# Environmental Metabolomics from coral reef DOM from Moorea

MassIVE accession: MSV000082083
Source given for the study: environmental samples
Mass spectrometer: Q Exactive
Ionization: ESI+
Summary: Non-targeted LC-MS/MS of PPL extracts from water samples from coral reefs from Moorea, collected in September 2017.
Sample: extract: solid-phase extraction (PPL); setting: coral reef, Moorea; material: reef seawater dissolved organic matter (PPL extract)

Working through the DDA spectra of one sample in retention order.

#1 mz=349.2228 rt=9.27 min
# STRONG, over 20%
111.0442 [C6H7O2+] 155.0705 [C8H11O3+] 187.0968 [C9H15O4+]
# MEDIUM, 5 to 20%
83.0494 [C5H7O+] 89.0598 [C4H9O2+] 115.0755 [C6H11O2+] 129.0548 [C6H9O3+] 143.0705 [C7H11O3+] 271.1693 331.1905
Best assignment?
Likely formula C17H32O7 ([M+H]+, ion C17H33O7+).

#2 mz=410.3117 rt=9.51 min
# STRONG, over 20%
89.0599 [C4H9O2+] 117.0548 [C5H9O3+] 133.0861 [C6H13O3+] 167.1433 [C11H19O+] 183.1382 [C11H19O2+] 195.1230 [C8H19O5+] 375.3113
# MEDIUM, 5 to 20%
83.0858 [C6H11+] 211.1693 [C13H23O2+] 361.2593 [C19H37O6+ (loss of CH7NO)]
What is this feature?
Likely formula C20H40O7 ([M+NH4]+, ion C20H44NO7+).

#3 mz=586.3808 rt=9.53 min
# STRONG, over 20%
89.0599 [C4H9O2+] 117.0548 [C5H9O3+] 133.0861 [C6H13O3+] 171.1382 [C10H19O2+] 183.1382 [C11H19O2+]
# MEDIUM, 5 to 20%
97.1013 [C7H13+] 99.0442 [C5H7O2+] 139.1119 [C9H15O+] 161.0811 [C7H13O4+] 177.1124 [C8H17O4+]
What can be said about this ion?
Likely formula C27H52O12 ([M+NH4]+, ion C27H56NO12+).

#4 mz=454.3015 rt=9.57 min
# STRONG, over 20%
117.0547 [C5H9O3+] 139.1119 [C9H15O+] 171.1382 [C10H19O2+] 183.1382 [C11H19O2+]
# MEDIUM, 5 to 20%
89.0599 [C4H9O2+] 97.1013 [C7H13+] 99.0442 [C5H7O2+] 133.0860 [C6H13O3+] 161.0811 [C7H13O4+] 239.1491 [C10H23O6+]
Identity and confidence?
Likely formula C21H40O9 ([M+NH4]+, ion C21H44NO9+).
Candidates for C21H40O9 [M+NH4]+, with the chance of each: COC(=O)CCCCCCCCOCCOCCOCCOCCOCC(=O)OC (in silico), p=0.15 | none of these, p=0.85

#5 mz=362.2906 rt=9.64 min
# STRONG, over 20%
85.1014 [C6H13+] 95.0856 [C7H11+] 102.0914 113.0962 [C7H13O+] 120.1021 121.1013 [C9H13+] 139.1119 [C9H15O+] 277.2162 [C18H29O2+ (loss of CH11NO3)] 295.2266 [C18H31O3+ (loss of CH9NO2)] 309.2423 [C19H33O3+ (loss of 2 H2O + NH3)]
Which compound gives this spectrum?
Ion formula C19H40NO5+; adduct and structure open.

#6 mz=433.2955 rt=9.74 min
# STRONG, over 20%
81.0701 [C6H9+] 95.0856 [C7H11+] 107.0856 [C8H11+] 109.1013 [C8H13+] 121.1012 [C9H13+] 123.1169 [C9H15+] 219.1747 [C15H23O+] 337.2525 [C24H33O+ (loss of C2H8O4)] 365.2479 [C25H33O2+ (loss of CH8O3)] 383.2594 [C25H35O3+ (loss of CH6O2)]
What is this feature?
Ion formula C26H41O5+; adduct and structure open.

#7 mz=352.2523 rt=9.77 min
# STRONG, over 20%
124.0065 [C2H6NO3S+] 135.0805 [C9H11O+] 334.2412 [C17H36NO3S+ (loss of H2O)] 352.2540 [C17H38NO4S+ (precursor)]
# MEDIUM, 5 to 20%
81.0701 [C6H9+] 83.0857 [C6H11+] 95.0856 [C7H11+] 105.9959 [C2H4NO2S+] 109.1013 [C8H13+] 252.2687 [C17H34N+ (loss of H4O4S)]
Which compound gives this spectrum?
Likely formula C17H37NO4S ([M+H]+, ion C17H38NO4S+). Class: Organic sulfonic acids and derivatives.
Candidates for C17H37NO4S [M+H]+, with the chance of each: Capnine, CC(C)CCCCCCCCCCCC(O)C(N)CS(=O)(=O)O, p=0.30 | CCCCCCCCCCCCCCC(O)C(N)CS(=O)(=O)O (in silico), p=0.08 | none of these, p=0.62

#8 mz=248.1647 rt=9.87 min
# STRONG, over 20%
175.1120 [C12H15O+ (loss of C3H7NO)] 248.1648 [C15H22NO2+ (precursor)]
# WEAK, up to 5%
119.0857 [C9H11+] 121.1015 [C9H13+] 147.1171 [C11H15+] 150.0265 174.1362 188.1155 193.1224 216.1380 [C14H18NO+ (loss of CH4O)]
Which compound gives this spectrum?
Ion formula C15H22NO2+; adduct and structure open.
